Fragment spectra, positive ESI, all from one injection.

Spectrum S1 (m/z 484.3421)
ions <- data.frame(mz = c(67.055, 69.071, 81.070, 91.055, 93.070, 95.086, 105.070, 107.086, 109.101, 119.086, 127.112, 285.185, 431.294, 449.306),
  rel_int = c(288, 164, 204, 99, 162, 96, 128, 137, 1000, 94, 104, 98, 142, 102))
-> C30H46NO4+; most likely C30H42O4 as [M+NH4]+. No structure assigned. (p = 0.96). Energy setting: 27.5.

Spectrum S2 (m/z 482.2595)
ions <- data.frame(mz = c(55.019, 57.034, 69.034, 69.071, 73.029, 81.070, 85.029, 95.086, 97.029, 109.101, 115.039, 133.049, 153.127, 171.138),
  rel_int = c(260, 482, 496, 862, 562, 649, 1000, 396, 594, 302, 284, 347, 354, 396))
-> C21H40NO11+; most likely C21H36O11 as [M+NH4]+. No structure assigned. (p = 0.95). Energy setting: 27.5.

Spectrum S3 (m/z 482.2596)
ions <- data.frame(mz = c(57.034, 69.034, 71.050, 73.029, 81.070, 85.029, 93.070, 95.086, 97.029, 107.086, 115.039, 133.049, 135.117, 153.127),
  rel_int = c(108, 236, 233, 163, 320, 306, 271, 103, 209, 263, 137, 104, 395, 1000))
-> C21H40NO11+; most likely C21H36O11 as [M+NH4]+. No structure assigned. (p = 0.99). Energy setting: 27.5.

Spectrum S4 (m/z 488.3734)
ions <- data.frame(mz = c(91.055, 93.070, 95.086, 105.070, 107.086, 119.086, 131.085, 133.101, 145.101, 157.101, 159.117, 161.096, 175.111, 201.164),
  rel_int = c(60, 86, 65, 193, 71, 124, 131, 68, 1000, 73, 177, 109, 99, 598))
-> The ion is C30H50NO4+. Likely class: Prenol lipids. (p = 1.00). Energy setting: 27.5.

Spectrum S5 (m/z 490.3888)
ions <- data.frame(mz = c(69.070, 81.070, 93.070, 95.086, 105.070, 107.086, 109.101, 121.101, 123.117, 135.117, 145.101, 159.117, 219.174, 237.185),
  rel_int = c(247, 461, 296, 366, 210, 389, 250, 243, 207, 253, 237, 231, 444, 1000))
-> Formula C30H51NO4 ([M+H]+), rings plus double bonds: 6. No structure assigned. Energy setting: 27.5.

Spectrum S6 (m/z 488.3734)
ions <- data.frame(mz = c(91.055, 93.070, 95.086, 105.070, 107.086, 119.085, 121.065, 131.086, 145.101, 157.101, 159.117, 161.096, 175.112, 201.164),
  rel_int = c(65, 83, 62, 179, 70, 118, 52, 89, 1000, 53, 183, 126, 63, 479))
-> The ion is C30H50NO4+. Likely class: Prenol lipids. (p = 1.00). Energy setting: 27.5.

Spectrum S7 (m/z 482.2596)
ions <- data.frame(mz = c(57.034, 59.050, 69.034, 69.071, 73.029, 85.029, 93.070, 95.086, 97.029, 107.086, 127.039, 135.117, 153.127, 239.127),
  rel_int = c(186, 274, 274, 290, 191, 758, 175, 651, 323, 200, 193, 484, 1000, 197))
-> C21H40NO11+; most likely C21H36O11 as [M+NH4]+. No structure assigned. (p = 0.97). Energy setting: 27.5.

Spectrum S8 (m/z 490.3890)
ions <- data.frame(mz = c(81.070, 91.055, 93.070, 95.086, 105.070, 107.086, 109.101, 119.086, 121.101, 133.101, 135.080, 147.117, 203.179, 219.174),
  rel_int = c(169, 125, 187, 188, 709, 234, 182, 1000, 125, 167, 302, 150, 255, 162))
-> C30H52NO4+; most likely C30H48O4 as [M+NH4]+. No structure assigned. Likely class: Prenol lipids. (p = 0.97). Energy setting: 27.5.

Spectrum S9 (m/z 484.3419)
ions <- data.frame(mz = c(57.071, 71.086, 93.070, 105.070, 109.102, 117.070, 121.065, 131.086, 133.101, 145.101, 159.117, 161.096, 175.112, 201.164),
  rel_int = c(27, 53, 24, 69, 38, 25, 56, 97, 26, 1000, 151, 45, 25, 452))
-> Best ion formula, uncertain: C30H46NO4+. (p = 0.88). Energy setting: 27.5.

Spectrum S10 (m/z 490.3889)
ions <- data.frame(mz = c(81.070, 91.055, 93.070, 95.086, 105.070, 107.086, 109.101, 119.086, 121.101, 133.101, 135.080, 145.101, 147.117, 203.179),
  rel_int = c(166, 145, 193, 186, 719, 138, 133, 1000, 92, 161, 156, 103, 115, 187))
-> C30H52NO4+; most likely C30H48O4 as [M+NH4]+. No structure assigned. Likely class: Prenol lipids. (p = 0.97). Energy setting: 27.5.

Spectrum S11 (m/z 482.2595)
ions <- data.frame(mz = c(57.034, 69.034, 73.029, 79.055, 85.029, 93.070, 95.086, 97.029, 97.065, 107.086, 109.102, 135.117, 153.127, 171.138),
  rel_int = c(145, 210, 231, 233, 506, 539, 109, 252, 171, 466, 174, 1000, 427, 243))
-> C21H40NO11+; most likely C21H36O11 as [M+NH4]+. No structure assigned. Likely class: Prenol lipids. (p = 0.97). Energy setting: 27.5.

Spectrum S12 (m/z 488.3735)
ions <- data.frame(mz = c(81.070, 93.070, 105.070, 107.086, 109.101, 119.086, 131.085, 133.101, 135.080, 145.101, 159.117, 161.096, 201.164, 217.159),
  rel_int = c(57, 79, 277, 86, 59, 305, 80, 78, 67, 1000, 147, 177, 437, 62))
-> The ion is C30H50NO4+. Likely class: Prenol lipids. (p = 1.00). Energy setting: 27.5.

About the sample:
Species named by the depositors: Illicium henryi
Instrument: Q Exactive
Dataset: Reference metabolome of Illicium henryi, several tissues, redundant spectra removed
